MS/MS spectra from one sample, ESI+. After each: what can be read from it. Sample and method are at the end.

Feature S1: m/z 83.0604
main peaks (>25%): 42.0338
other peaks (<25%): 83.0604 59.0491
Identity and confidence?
Ion formula C4H7N2+; adduct and structure open. RT = 311 s CE 30.
Peak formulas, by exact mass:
- 42.0338 = C2H4N+ (C2H3N lost)
- 83.0604 = precursor

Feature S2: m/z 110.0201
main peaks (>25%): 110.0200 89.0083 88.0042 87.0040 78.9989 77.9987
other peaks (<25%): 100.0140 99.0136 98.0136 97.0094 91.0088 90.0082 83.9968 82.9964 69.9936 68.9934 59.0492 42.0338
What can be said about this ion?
Unknown. RT = 311 s CE 30.

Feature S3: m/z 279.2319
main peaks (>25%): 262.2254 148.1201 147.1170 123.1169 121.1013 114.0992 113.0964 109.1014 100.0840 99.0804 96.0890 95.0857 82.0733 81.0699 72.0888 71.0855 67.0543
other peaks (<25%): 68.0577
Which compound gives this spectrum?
Ion formula C18H31O2+; adduct and structure open. RT = 312 s CE 30.
Peak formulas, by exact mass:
- 67.0543 = C5H7+
- 71.0855 = C5H11+
- 81.0699 = C6H9+
- 95.0857 = C7H11+
- 99.0804 = C6H11O+
- 109.1014 = C8H13+
- 113.0964 = C7H13O+
- 121.1013 = C9H13+
- 123.1169 = C9H15+
- 147.1170 = C11H15+

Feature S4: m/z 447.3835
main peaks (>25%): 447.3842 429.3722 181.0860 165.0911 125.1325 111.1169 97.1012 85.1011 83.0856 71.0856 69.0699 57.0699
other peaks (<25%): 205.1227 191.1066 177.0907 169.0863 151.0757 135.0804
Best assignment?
C29H51O3+; most likely C29H50O3 as [M+H]+. No structure assigned. Class: Prenol lipids. RT = 318 s CE 30.
Peak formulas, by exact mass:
- 57.0699 = C4H9+
- 69.0699 = C5H9+
- 71.0856 = C5H11+
- 83.0856 = C6H11+
- 85.1011 = C6H13+
- 97.1012 = C7H13+
- 111.1169 = C8H15+
- 125.1325 = C9H17+
- 135.0804 = C9H11O+
- 151.0757 = C9H11O2+
- 165.0911 = C10H13O2+
- 169.0863 = C9H13O3+
- 177.0907 = C11H13O2+
- 181.0860 = C10H13O3+
- 191.1066 = C12H15O2+
- 205.1227 = C13H17O2+
- 429.3722 = C29H49O2+ (H2O lost)
- 447.3842 = precursor
Candidates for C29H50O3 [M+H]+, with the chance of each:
- Tocopherylquinone, CC1=C(C)C(=O)C(CCC(C)(O)CCCC(C)CCCC(C)CCCC(C)C)=C(C)C1=O (0.28)
- Cc1c(O)c(C)c2c(c1CO)OC(C)(CCCC(C)CCCC(C)CCCC(C)C)CC2 (0.13)
- CC1=C(C)C2(O)OC(C)(CCCC(C)CCCC(C)CCCC(C)C)CCC2=C(C)C1=O (0.08)
- Cc1c(C)c2c(c(C)c1OO)CCC(C)(CCCC(C)CCCC(C)CCCC(C)C)O2 (0.07)
- CC1=C(C)C2=C(CCC(C)(CCCC(C)CCCC(C)CCCC(C)C)O2)C(C)(O)C1=O (0.07)
- not listed (0.37)

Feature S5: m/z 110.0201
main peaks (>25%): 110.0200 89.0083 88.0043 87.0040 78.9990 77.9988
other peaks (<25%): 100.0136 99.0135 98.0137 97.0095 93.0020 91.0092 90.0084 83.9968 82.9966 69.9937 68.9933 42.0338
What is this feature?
Not annotated. RT = 319 s CE 30.

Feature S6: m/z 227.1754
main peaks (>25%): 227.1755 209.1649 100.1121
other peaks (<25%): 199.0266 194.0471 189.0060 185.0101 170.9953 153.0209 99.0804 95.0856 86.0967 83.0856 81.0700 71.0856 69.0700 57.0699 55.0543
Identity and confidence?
Ion formula C12H23N2O2+; adduct and structure open. RT = 315 s CE 30.
Peak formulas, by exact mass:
- 55.0543 = C4H7+
- 57.0699 = C4H9+
- 69.0700 = C5H9+
- 71.0856 = C5H11+
- 81.0700 = C6H9+
- 83.0856 = C6H11+
- 86.0967 = C5H12N+
- 95.0856 = C7H11+
- 99.0804 = C6H11O+
- 100.1121 = C6H14N+
- 209.1649 = C12H21N2O+ (H2O lost)
- 227.1755 = precursor

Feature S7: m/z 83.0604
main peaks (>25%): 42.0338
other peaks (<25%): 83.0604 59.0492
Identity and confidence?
Ion formula C4H7N2+; adduct and structure open. May be an in-source fragment. RT = 320 s CE 30.
Peak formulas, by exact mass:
- 42.0338 = C2H4N+ (C2H3N lost)
- 83.0604 = precursor

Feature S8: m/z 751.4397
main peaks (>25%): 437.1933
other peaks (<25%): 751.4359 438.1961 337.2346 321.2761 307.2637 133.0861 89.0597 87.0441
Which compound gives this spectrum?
Unassigned. RT = 315 s CE 30.

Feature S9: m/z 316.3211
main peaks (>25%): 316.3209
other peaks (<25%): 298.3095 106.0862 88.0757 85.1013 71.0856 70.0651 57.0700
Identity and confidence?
Ion formula C19H42NO2+; adduct and structure open. RT = 313 s CE 30.
Peak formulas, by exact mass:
- 57.0700 = C4H9+
- 71.0856 = C5H11+
- 85.1013 = C6H13+
- 298.3095 = C19H40NO+ (H2O lost)
- 316.3209 = precursor

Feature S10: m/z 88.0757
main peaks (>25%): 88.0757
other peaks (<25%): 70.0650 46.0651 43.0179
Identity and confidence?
C4H10NO+; most likely C4H9NO as [M+H]+. No structure assigned. RT = 314 s CE 30.
Peak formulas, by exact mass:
- 43.0179 = C2H3O+ (C2H7N lost)
- 46.0651 = C2H8N+ (C2H2O lost)
- 70.0650 = C4H8N+ (H2O lost)
- 88.0757 = precursor
Candidates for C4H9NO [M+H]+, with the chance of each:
- Dimethylacetamide, CC(=O)N(C)C (0.21)
- N-ethylacetamide, CCNC(C)=O (0.11)
- not listed (0.68)

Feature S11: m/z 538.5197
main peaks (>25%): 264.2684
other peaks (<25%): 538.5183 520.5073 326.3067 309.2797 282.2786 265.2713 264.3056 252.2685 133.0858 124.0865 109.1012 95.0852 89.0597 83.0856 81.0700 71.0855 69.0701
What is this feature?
Level 3: Cer 18:1;O2/16:0 | C34H67NO3 | [M+H]+. Double-bond positions are not determined. RT = 316 s CE 30.
Peak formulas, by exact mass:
- 252.2685 = C17H34N+
- 264.2684 = C18H34N+
- 282.2786 = C18H36NO+
- 309.2797 = C20H37O2+
- 538.5183 = precursor

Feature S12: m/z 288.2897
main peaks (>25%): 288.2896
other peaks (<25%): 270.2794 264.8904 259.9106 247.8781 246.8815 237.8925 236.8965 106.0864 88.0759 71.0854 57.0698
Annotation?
Ion formula C17H38NO2+; adduct and structure open. RT = 317 s CE 30.
Peak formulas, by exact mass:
- 57.0698 = C4H9+
- 71.0854 = C5H11+
- 270.2794 = C17H36NO+ (H2O lost)
- 288.2896 = precursor

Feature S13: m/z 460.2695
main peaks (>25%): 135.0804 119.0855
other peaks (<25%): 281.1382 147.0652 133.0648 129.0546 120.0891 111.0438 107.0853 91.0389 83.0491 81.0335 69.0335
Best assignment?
Formula only (level 4): ion C26H38NO6+; adduct uncertain. RT = 314 s CE 30.
Peak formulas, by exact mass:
- 119.0855 = C9H11+
- 129.0546 = C6H9O3+
- 135.0804 = C9H11O+

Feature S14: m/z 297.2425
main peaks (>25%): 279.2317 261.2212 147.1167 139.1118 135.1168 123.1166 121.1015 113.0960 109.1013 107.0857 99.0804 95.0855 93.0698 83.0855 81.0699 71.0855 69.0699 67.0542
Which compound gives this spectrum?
Ion formula C18H33O3+; adduct and structure open. RT = 314 s CE 30.
Peak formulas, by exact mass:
- 67.0542 = C5H7+
- 69.0699 = C5H9+
- 71.0855 = C5H11+
- 81.0699 = C6H9+
- 83.0855 = C6H11+
- 93.0698 = C7H9+
- 95.0855 = C7H11+
- 99.0804 = C6H11O+
- 107.0857 = C8H11+
- 109.1013 = C8H13+
- 113.0960 = C7H13O+
- 121.1015 = C9H13+
- 123.1166 = C9H15+
- 135.1168 = C10H15+
- 139.1118 = C9H15O+
- 147.1167 = C11H15+
- 261.2212 = C18H29O+ (2 H2O lost)
- 279.2317 = C18H31O2+ (H2O lost)

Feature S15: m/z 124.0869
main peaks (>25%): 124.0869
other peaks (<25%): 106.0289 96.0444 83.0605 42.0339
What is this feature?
Ion formula C6H10N3+; adduct and structure open. RT = 317 s CE 30.
Peak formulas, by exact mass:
- 42.0339 = C2H4N+ (C4H6N2 lost)
- 83.0605 = C4H7N2+ (C2H3N lost)
- 124.0869 = precursor

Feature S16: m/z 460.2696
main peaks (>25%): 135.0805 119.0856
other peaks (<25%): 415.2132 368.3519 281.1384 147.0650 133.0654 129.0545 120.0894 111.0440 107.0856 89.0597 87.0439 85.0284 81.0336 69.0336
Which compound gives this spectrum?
Level 4: C26H38NO6+. RT = 318 s CE 30.
Peak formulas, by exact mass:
- 69.0336 = C4H5O+
- 119.0856 = C9H11+
- 129.0545 = C6H9O3+
- 135.0805 = C9H11O+

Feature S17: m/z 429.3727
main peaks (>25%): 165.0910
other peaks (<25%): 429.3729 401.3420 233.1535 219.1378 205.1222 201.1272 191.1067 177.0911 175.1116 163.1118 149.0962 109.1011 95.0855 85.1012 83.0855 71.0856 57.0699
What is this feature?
Ion formula C29H49O2+; adduct and structure open. Class: Prenol lipids. RT = 315 s CE 30.
Peak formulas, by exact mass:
- 57.0699 = C4H9+
- 71.0856 = C5H11+
- 85.1012 = C6H13+
- 95.0855 = C7H11+
- 149.0962 = C10H13O+
- 163.1118 = C11H15O+
- 165.0910 = C10H13O2+
- 175.1116 = C12H15O+
- 177.0911 = C11H13O2+
- 191.1067 = C12H15O2+
- 205.1222 = C13H17O2+
- 219.1378 = C14H19O2+
- 233.1535 = C15H21O2+
- 429.3729 = precursor

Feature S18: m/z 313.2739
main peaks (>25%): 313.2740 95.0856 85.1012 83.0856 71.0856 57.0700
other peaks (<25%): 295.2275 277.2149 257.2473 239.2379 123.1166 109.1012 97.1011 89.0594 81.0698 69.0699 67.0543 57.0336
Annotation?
Ion formula C19H37O3+; adduct and structure open. Class: Glycerolipids. RT = 316 s CE 30.
Peak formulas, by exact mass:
- 57.0336 = C3H5O+
- 57.0700 = C4H9+
- 67.0543 = C5H7+
- 69.0699 = C5H9+
- 71.0856 = C5H11+
- 81.0698 = C6H9+
- 83.0856 = C6H11+
- 85.1012 = C6H13+
- 95.0856 = C7H11+
- 97.1011 = C7H13+
- 109.1012 = C8H13+
- 123.1166 = C9H15+
- 239.2379 = C16H31O+ (C3H6O2 lost)
- 257.2473 = C16H33O2+ (C3H4O lost)
- 313.2740 = precursor

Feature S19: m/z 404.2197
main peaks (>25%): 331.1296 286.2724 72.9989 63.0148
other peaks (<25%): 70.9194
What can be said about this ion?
Unassigned. RT = 312 s CE 30.

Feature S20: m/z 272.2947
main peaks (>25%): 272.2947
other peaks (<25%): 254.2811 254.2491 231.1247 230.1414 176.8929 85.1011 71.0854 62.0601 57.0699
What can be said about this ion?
C17H38NO+; most likely C17H37NO as [M+H]+. No structure assigned. RT = 313 s CE 30.
Peak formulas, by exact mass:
- 57.0699 = C4H9+
- 62.0601 = C2H8NO+
- 71.0854 = C5H11+
- 85.1011 = C6H13+
- 272.2947 = precursor
Candidates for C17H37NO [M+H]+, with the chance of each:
- CCCCCCCCCCCCCC(C)NCCO (in silico) (0.17)
- not listed (0.83)

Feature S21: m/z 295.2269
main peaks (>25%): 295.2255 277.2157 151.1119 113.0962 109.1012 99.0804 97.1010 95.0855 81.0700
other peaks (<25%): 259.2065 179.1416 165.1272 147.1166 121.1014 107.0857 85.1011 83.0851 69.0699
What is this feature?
C18H31O3+; most likely C18H30O3 as [M+H]+. No structure assigned. RT = 320 s CE 30.
Peak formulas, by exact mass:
- 69.0699 = C5H9+
- 81.0700 = C6H9+
- 83.0851 = C6H11+
- 85.1011 = C6H13+
- 95.0855 = C7H11+
- 97.1010 = C7H13+
- 99.0804 = C6H11O+
- 107.0857 = C8H11+
- 109.1012 = C8H13+
- 113.0962 = C7H13O+
- 121.1014 = C9H13+
- 147.1166 = C11H15+
- 151.1119 = C10H15O+
- 165.1272 = C11H17O+
- 259.2065 = C18H27O+ (2 H2O lost)
- 277.2157 = C18H29O2+ (H2O lost)
- 295.2255 = precursor

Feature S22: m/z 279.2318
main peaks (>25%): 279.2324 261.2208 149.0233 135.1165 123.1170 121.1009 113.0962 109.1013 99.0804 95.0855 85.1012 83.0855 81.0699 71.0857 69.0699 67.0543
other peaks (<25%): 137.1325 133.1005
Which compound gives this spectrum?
Ion formula C18H31O2+; adduct and structure open. Class: Fatty Acyls. RT = 321 s CE 30.
Peak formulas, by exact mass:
- 67.0543 = C5H7+
- 69.0699 = C5H9+
- 71.0857 = C5H11+
- 81.0699 = C6H9+
- 83.0855 = C6H11+
- 85.1012 = C6H13+
- 95.0855 = C7H11+
- 99.0804 = C6H11O+
- 109.1013 = C8H13+
- 113.0962 = C7H13O+
- 121.1009 = C9H13+
- 123.1170 = C9H15+
- 133.1005 = C10H13+
- 135.1165 = C10H15+
- 137.1325 = C10H17+
- 261.2208 = C18H29O+ (H2O lost)
- 279.2324 = precursor

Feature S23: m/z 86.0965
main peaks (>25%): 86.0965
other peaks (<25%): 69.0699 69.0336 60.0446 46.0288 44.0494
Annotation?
Ion formula C5H12N+; adduct and structure open. May be an in-source fragment. RT = 314 s CE 30.
Peak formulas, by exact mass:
- 44.0494 = C2H6N+ (C3H6 lost)
- 69.0699 = C5H9+ (NH3 lost)
- 86.0965 = precursor

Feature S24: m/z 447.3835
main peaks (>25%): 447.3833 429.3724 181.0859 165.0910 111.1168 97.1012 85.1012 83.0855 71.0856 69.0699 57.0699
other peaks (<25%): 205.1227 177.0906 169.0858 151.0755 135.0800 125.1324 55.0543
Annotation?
C29H51O3+; most likely C29H50O3 as [M+H]+. No structure assigned. Class: Prenol lipids. RT = 314 s CE 30.
Peak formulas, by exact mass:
- 55.0543 = C4H7+
- 57.0699 = C4H9+
- 69.0699 = C5H9+
- 71.0856 = C5H11+
- 83.0855 = C6H11+
- 85.1012 = C6H13+
- 97.1012 = C7H13+
- 111.1168 = C8H15+
- 125.1324 = C9H17+
- 135.0800 = C9H11O+
- 151.0755 = C9H11O2+
- 165.0910 = C10H13O2+
- 169.0858 = C9H13O3+
- 177.0906 = C11H13O2+
- 181.0859 = C10H13O3+
- 205.1227 = C13H17O2+
- 429.3724 = C29H49O2+ (H2O lost)
- 447.3833 = precursor
Candidates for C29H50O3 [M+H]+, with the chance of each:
- Tocopherylquinone, CC1=C(C)C(=O)C(CCC(C)(O)CCCC(C)CCCC(C)CCCC(C)C)=C(C)C1=O (0.28)
- Cc1c(O)c(C)c2c(c1CO)OC(C)(CCCC(C)CCCC(C)CCCC(C)C)CC2 (0.13)
- CC1=C(C)C2(O)OC(C)(CCCC(C)CCCC(C)CCCC(C)C)CCC2=C(C)C1=O (0.08)
- Cc1c(C)c2c(c(C)c1OO)CCC(C)(CCCC(C)CCCC(C)CCCC(C)C)O2 (0.07)
- CC1=C(C)C2=C(CCC(C)(CCCC(C)CCCC(C)CCCC(C)C)O2)C(C)(O)C1=O (0.07)
- not listed (0.37)

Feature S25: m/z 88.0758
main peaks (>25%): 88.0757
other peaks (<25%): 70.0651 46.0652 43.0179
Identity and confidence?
C4H10NO+; most likely C4H9NO as [M+H]+. No structure assigned. RT = 319 s CE 30.
Peak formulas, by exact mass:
- 43.0179 = C2H3O+ (C2H7N lost)
- 46.0652 = C2H8N+ (C2H2O lost)
- 70.0651 = C4H8N+ (H2O lost)
- 88.0757 = precursor
Candidates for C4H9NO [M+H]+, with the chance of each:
- Dimethylacetamide, CC(=O)N(C)C (0.21)
- N-ethylacetamide, CCNC(C)=O (0.11)
- not listed (0.68)

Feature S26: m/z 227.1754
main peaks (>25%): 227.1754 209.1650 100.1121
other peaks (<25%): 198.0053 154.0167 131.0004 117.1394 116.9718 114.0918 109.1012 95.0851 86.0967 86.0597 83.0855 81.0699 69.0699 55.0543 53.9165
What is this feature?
Ion formula C12H23N2O2+; adduct and structure open. RT = 319 s CE 30.
Peak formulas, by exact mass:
- 86.0967 = C5H12N+
- 100.1121 = C6H14N+
- 209.1650 = C12H21N2O+ (H2O lost)
- 227.1754 = precursor

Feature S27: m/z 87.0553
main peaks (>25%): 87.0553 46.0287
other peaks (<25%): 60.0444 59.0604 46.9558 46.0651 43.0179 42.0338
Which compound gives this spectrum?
Ion formula C3H7N2O+; adduct and structure open. RT = 313 s CE 30.
Peak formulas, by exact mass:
- 42.0338 = C2H4N+ (CH3NO lost)
- 43.0179 = C2H3O+ (CH4N2 lost)
- 46.0287 = CH4NO+ (C2H3N lost)
- 59.0604 = C2H7N2+ (CO lost)
- 60.0444 = C2H6NO+ (HCN lost)
- 87.0553 = precursor

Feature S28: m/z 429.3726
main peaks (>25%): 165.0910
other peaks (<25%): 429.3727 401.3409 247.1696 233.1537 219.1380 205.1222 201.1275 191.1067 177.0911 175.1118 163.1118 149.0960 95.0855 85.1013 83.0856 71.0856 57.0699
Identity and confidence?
Ion formula C29H49O2+; adduct and structure open. Class: Prenol lipids. RT = 321 s CE 30.
Peak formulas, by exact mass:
- 57.0699 = C4H9+
- 71.0856 = C5H11+
- 85.1013 = C6H13+
- 95.0855 = C7H11+
- 149.0960 = C10H13O+
- 163.1118 = C11H15O+
- 165.0910 = C10H13O2+
- 175.1118 = C12H15O+
- 177.0911 = C11H13O2+
- 191.1067 = C12H15O2+
- 205.1222 = C13H17O2+
- 219.1380 = C14H19O2+
- 233.1537 = C15H21O2+
- 429.3727 = precursor

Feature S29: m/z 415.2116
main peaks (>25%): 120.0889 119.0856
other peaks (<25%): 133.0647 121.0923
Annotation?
Ion formula C24H31O6+; adduct and structure open. RT = 314 s CE 30.
Peak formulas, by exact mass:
- 119.0856 = C9H11+

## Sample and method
Sample origin: Lacticaseibacillus casei
Acquired on: Thermo Orbitrap Exploris 120
Sample: material: bacterial cells; method: positive ion mode, reversed phase; time: 2 hours; medium: MRS; genotype: wild type; dose: 1.5 mM; treatment: hydrogen peroxide oxidative stress
Data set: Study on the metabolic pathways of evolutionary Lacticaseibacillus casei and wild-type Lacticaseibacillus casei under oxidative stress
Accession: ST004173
